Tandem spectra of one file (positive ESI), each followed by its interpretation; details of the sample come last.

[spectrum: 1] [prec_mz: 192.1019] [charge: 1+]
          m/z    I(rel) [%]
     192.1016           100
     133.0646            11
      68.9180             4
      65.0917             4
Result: Ion formula C11H14NO2+; adduct and structure open. It comes off at 2.1 min.

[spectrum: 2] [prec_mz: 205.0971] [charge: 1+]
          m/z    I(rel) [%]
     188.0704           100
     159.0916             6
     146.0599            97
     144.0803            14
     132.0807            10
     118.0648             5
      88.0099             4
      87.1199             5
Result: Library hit: Tryptophan; C11H12N2O2; [M+H]+; NC(Cc1c[nH]c2ccccc12)C(=O)O. The spectrum does not separate it from O=C(O)CNCc1c[nH]c2ccccc12. Class: Organoheterocyclic compounds / Indoles and derivatives. It comes off at 0.8 min.

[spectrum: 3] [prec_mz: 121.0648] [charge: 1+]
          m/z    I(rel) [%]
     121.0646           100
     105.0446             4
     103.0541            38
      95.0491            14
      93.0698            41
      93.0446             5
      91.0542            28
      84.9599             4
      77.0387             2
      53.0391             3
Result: Ion formula C8H9O+; adduct and structure open. It comes off at 0.4 min.

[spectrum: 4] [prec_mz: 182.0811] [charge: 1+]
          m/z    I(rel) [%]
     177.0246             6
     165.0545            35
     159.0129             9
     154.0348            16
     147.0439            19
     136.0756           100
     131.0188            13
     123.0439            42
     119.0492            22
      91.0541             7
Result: Putatively Tyrosine (C9H11NO3, [M+H]+): c1cc(O)ccc1CC(N)C(=O)O. It comes off at 0.4 min.

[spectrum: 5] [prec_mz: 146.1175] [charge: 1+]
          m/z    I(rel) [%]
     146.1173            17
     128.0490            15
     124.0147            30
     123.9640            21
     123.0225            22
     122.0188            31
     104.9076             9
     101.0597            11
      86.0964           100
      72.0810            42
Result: Ion formula C7H16NO2+; adduct and structure open. It comes off at 0.7 min.

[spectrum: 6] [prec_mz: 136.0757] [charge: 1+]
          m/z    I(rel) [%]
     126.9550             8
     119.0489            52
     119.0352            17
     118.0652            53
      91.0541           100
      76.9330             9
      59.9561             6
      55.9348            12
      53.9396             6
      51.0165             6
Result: Ion formula C8H10NO+; adduct and structure open. Possibly formed in the source. It comes off at 0.6 min.

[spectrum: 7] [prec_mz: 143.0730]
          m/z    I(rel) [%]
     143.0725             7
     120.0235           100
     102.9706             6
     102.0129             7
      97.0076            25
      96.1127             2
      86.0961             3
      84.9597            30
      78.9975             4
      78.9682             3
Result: Not annotated. It comes off at 0.9 min.

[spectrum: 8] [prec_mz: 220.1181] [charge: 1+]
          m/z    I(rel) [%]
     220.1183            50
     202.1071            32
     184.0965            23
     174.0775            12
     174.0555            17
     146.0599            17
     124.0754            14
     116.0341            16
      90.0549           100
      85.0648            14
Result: C9H17NO5, seen as [M+H]+. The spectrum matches pantothenic acid, CC(C)(CO)C(O)C(=O)NCCC(=O)O (MSI level 2). (Organooxygen compounds). It comes off at 0.5 min.

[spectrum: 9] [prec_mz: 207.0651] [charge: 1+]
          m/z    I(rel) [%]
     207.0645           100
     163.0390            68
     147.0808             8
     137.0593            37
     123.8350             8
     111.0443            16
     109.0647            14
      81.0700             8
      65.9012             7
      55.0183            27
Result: Ion formula C11H11O4+; adduct and structure open. It comes off at 0.8 min.

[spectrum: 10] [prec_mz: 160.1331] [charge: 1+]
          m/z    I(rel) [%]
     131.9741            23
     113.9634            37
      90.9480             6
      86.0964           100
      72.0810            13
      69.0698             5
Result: Ion formula C8H18NO2+; adduct and structure open. It comes off at 1.9 min.

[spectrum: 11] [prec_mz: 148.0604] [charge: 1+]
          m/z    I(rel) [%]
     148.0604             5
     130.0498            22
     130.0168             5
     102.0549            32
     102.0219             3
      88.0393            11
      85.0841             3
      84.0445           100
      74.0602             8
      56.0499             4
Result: Tentative: glutamic acid (C5H9NO4, [M+H]+), NC(CCC(=O)O)C(=O)O, or a close isomer. Class: Organic acids and derivatives / Carboxylic acids and derivatives. It comes off at 0.3 min.

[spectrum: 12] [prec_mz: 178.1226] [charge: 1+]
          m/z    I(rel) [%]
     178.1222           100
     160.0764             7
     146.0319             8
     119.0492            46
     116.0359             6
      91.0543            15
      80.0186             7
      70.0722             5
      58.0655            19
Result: Ion formula C11H16NO+; adduct and structure open. It comes off at 1.8 min.
Candidates for C11H16NO [M]+, with the chance of each: (3-formylphenyl)methyl-trimethylazanium, C[N+](C)(C)Cc1cccc(C=O)c1, p=34%; (2-formylphenyl)methyl-trimethylazanium, C[N+](C)(C)Cc1ccccc1C=O, p=27%; trimethyl(phenacyl)azanium, C[N+](C)(C)CC(=O)c1ccccc1, p=16%; (4-formylphenyl)methyl-trimethylazanium, C[N+](C)(C)Cc1ccc(C=O)cc1, p=4%; something else, p=19%

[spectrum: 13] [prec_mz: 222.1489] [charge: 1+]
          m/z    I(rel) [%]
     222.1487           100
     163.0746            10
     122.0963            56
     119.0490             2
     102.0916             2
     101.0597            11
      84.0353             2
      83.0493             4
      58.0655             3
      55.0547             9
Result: Ion formula C13H20NO2+; adduct and structure open. It comes off at 1.3 min.
Candidates for C13H20NO2 [M]+, with the chance of each: Cc1cc(C)[n+](CCCCC(=O)O)c(C)c1 (in silico), p=14%; something else, p=86%

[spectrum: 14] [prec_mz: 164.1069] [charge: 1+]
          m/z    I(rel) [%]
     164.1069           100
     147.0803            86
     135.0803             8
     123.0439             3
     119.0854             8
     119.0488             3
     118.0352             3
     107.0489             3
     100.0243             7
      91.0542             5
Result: Ion formula C10H14NO+; adduct and structure open. It comes off at 0.4 min.

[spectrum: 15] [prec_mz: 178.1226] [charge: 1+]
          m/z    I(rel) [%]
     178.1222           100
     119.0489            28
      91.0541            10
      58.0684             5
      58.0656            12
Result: Ion formula C11H16NO+; adduct and structure open. Class: Benzene and substituted derivatives. It comes off at 0.7 min.
Candidates for C11H16NO [M]+, with the chance of each: (3-formylphenyl)methyl-trimethylazanium, C[N+](C)(C)Cc1cccc(C=O)c1, p=34%; (2-formylphenyl)methyl-trimethylazanium, C[N+](C)(C)Cc1ccccc1C=O, p=27%; trimethyl(phenacyl)azanium, C[N+](C)(C)CC(=O)c1ccccc1, p=16%; (4-formylphenyl)methyl-trimethylazanium, C[N+](C)(C)Cc1ccc(C=O)cc1, p=4%; something else, p=19%

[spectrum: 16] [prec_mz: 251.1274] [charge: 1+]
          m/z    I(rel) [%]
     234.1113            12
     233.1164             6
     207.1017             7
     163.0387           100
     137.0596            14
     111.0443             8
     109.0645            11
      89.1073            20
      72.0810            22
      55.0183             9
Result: Ion C14H19O4+, likely [M+H]+ of C14H18O4; structure open. Class: Cinnamic acids and derivatives. It comes off at 0.8 min.
Candidates for C14H18O4 [M+H]+, with the chance of each: 1-(3,4-dihydroxyphenyl)-5-hydroxyoct-1-en-3-one, CCCC(O)CC(=O)C=Cc1ccc(O)c(O)c1, p=38%; 1-(3,4-dihydroxyphenyl)-8-hydroxyoct-1-en-3-one, O=C(C=Cc1ccc(O)c(O)c1)CCCCCO, p=3%; something else, p=59%

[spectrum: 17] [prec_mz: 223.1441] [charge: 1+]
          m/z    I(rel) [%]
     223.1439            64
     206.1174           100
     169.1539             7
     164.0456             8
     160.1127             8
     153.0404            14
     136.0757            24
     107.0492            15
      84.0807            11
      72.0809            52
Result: Ion formula C12H19N2O2+; adduct and structure open. It comes off at 0.5 min.

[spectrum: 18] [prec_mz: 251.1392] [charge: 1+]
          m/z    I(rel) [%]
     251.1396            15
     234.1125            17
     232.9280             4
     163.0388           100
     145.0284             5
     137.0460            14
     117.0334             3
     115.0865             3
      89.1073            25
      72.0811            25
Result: Level 3: C13H18N2O3 | [M+H]+ | Caffeoyl putrescin or isomer | NCCCCNC(=O)C=Cc1ccc(O)c(O)c1. (Phenylpropanoids and polyketides / Cinnamic acids and derivatives). It comes off at 0.6 min.

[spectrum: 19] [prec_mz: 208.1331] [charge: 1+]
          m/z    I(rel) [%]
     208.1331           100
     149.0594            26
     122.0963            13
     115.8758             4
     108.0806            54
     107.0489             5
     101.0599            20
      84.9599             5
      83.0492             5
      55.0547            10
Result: Ion formula C12H18NO2+; adduct and structure open. It comes off at 0.5 min.

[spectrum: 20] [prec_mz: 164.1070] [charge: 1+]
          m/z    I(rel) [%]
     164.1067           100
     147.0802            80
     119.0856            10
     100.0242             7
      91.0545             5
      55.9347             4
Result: Ion formula C10H14NO+; adduct and structure open. It comes off at 0.8 min.

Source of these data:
Source given for the study: environmental samples
Acquired on: Q Exactive
Preparation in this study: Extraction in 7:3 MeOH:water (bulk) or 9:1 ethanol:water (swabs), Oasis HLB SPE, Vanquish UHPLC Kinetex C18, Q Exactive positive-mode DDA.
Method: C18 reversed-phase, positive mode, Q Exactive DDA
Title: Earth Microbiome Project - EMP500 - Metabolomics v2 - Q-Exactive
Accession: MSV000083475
